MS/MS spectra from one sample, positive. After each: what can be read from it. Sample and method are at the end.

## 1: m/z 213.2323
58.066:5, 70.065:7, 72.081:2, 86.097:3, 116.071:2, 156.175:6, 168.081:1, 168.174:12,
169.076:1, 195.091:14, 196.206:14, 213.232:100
Likely formula C13H28N2 ([M+H]+, ion C13H29N2+). Likely class: Organonitrogen compounds. Estimated probability 0.90. It comes off at 2.2 min.
Ranked candidates for C13H28N2 [M+H]+: 0.30 N'-dec-9-enylpropane-1,3-diamine, C=CCCCCCCCCNCCCN; 0.19 3-[(3R)-3-methylazecan-1-yl]propan-1-amine, CC1CCCCCCCN(CCCN)C1; 0.51 none of these
Fragment ions: 213.232 precursor; 196.206 C13H26N+ (loss of NH3); 168.174 C11H22N+ (loss of C2H7N); 156.175 C10H22N+ (loss of C3H7N); 86.097 C5H12N+; 72.081 C4H10N+; 70.065 C4H8N+; 58.066 C3H8N+

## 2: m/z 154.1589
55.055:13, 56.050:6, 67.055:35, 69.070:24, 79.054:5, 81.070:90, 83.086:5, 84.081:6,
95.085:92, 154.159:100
Composition C10H20N+; not identified further. Estimated probability 1.00. It comes off at 2.2 min.
Fragment ions: 154.159 precursor; 95.085 C7H11+ (loss of C3H9N); 84.081 C5H10N+ (loss of C5H10); 83.086 C6H11+ (loss of C4H9N); 81.070 C6H9+ (loss of C4H11N); 79.054 C6H7+ (loss of C4H13N); 69.070 C5H9+ (loss of C5H11N); 67.055 C5H7+ (loss of C5H13N); 56.050 C3H6N+ (loss of C7H14); 55.055 C4H7+ (loss of C6H13N)

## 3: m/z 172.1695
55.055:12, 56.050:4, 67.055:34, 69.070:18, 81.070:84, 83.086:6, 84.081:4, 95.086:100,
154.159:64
Likely formula C10H21NO ([M+H]+, ion C10H22NO+). Estimated probability 0.91. It comes off at 2.2 min.
Fragment ions: 154.159 C10H20N+ (loss of H2O); 95.086 C7H11+ (loss of C3H11NO); 84.081 C5H10N+ (loss of C5H12O); 83.086 C6H11+ (loss of C4H11NO); 81.070 C6H9+ (loss of C4H13NO); 69.070 C5H9+; 67.055 C5H7+; 56.050 C3H6N+; 55.055 C4H7+

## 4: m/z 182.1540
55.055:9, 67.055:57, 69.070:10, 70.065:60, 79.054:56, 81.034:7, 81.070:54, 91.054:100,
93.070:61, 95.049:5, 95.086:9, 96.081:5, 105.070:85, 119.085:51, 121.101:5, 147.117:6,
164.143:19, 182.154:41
Composition C11H20NO+; not identified further. Estimated probability 1.00. It comes off at 2.3 min.
Fragment ions: 182.154 precursor; 164.143 C11H18N+ (loss of H2O); 147.117 C11H15+ (loss of H2O + NH3); 121.101 C9H13+ (loss of C2H7NO); 119.085 C9H11+ (loss of C2H9NO); 105.070 C8H9+ (loss of C3H11NO); 96.081 C6H10N+ (loss of C5H10O); 95.086 C7H11+ (loss of C4H9NO); 95.049 C6H7O+ (loss of C5H13N); 93.070 C7H9+ (loss of C4H11NO); 91.054 C7H7+ (loss of C4H13NO); 81.070 C6H9+; 81.034 C5H5O+; 79.054 C6H7+; 70.065 C4H8N+; 69.070 C5H9+; 67.055 C5H7+; 55.055 C4H7+

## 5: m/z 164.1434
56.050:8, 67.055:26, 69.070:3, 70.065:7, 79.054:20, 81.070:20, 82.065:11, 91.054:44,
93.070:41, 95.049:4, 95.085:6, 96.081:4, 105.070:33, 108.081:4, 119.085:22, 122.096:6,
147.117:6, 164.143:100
Composition C11H18N+; not identified further. Estimated probability 0.99. Co-elutes with scan 4, which gives this ion as a fragment: possibly formed in the source. It comes off at 2.3 min.
Fragment ions: 164.143 precursor; 147.117 C11H15+ (loss of NH3); 122.096 C8H12N+ (loss of C3H6); 119.085 C9H11+ (loss of C2H7N); 108.081 C7H10N+ (loss of C4H8); 105.070 C8H9+ (loss of C3H9N); 96.081 C6H10N+ (loss of C5H8); 95.085 C7H11+ (loss of C4H7N); 93.070 C7H9+ (loss of C4H9N); 91.054 C7H7+ (loss of C4H11N); 82.065 C5H8N+ (loss of C6H10); 81.070 C6H9+ (loss of C5H9N); 79.054 C6H7+ (loss of C5H11N); 70.065 C4H8N+ (loss of C7H10); 69.070 C5H9+ (loss of C6H9N); 67.055 C5H7+ (loss of C6H11N); 56.050 C3H6N+

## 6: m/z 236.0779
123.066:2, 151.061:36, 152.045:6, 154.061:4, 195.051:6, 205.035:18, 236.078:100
Likely formula C9H9N5O3 ([M+H]+, ion C9H10N5O3+). Estimated probability 0.90. It comes off at 2.3 min.
Fragment ions: 236.078 precursor; 205.035 C8H5N4O3+ (loss of CH5N); 195.051 C7H7N4O3+ (loss of C2H3N); 154.061 C6H8N3O2+ (loss of C3H2N2O); 152.045 C6H6N3O2+ (loss of C3H4N2O); 151.061 C6H7N4O+ (loss of C3H3NO2); 123.066 C5H7N4+

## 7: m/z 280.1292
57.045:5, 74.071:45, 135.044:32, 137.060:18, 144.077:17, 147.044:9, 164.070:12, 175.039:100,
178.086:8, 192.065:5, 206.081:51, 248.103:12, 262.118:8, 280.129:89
Likely formula C13H17N3O4 ([M+H]+, ion C13H18N3O4+). Estimated probability 0.73. It comes off at 2.3 min.
Fragment ions: 280.129 precursor; 262.118 C13H16N3O3+ (loss of H2O); 248.103 C12H14N3O3+ (loss of CH4O); 206.081 C11H12NO3+ (loss of C2H6N2O); 192.065 C10H10NO3+ (loss of C3H8N2O); 178.086 C10H12NO2+; 175.039 C10H7O3+; 164.070 C9H10NO2+; 147.044 C9H7O2+; 144.077 C5H10N3O2+; 137.060 C8H9O2+; 135.044 C8H7O2+; 57.045 C2H5N2+

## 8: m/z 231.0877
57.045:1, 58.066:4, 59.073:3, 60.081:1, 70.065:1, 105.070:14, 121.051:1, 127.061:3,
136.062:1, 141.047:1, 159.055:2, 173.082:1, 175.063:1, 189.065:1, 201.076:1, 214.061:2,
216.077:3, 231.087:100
Likely formula C11H10N4O2 ([M+H]+, ion C11H11N4O2+). Estimated probability 0.79. It comes off at 2.3 min.
Fragment ions: 231.087 precursor; 214.061 C11H8N3O2+ (loss of NH3); 189.065 C10H9N2O2+ (loss of CH2N2); 173.082 C9H9N4+ (loss of C2H2O2); 159.055 C9H7N2O+ (loss of C2H4N2O); 127.061 C4H7N4O+; 121.051 C5H5N4+; 105.070 C8H9+; 57.045 C2H5N2+

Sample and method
Source given for the study: environmental samples
MS platform: Q Exactive
Study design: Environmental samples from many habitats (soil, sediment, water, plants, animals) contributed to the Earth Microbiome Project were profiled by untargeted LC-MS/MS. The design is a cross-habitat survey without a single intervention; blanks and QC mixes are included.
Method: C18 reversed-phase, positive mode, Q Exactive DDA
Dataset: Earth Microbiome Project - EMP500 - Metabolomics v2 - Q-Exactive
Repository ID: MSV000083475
